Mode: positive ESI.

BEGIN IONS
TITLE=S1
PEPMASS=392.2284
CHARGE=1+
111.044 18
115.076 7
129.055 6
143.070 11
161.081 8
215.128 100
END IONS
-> C18H34NO8+; most likely C18H30O8 as [M+NH4]+. No structure assigned. Estimated probability 0.98. Observed at 794 s.
Chance of each structure for C18H30O8 [M+NH4]+: COC(=O)CCCCC(=O)OCCCCOC(=O)CCCCC(=O)OC (16%); none of these (84%)

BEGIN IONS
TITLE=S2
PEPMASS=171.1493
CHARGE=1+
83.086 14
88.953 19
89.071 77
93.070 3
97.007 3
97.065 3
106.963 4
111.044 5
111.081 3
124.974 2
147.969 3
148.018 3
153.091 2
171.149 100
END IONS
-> C9H19N2O+; most likely C9H18N2O as [M+H]+. No structure assigned. Estimated probability 0.96. Observed at 811 s.

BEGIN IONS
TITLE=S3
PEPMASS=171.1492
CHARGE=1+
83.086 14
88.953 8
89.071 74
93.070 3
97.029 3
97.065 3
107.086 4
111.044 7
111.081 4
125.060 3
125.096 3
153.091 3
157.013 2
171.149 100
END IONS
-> C9H19N2O+; most likely C9H18N2O as [M+H]+. No structure assigned. Estimated probability 0.96. Observed at 832 s.

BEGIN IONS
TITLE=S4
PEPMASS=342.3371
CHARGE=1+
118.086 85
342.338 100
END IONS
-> Composition C21H44NO2+; not identified further. Estimated probability 0.99. Observed at 771 s.

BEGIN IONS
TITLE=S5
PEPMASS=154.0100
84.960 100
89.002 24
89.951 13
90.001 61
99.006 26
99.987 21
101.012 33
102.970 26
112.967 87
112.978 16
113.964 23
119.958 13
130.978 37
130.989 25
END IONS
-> Unassigned. Observed at 790 s.

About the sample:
Source given for the study: environmental samples
MS platform: Q Exactive
Material: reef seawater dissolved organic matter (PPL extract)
Setting: coral reef, Moorea
Extract: solid-phase extraction (PPL)
Study: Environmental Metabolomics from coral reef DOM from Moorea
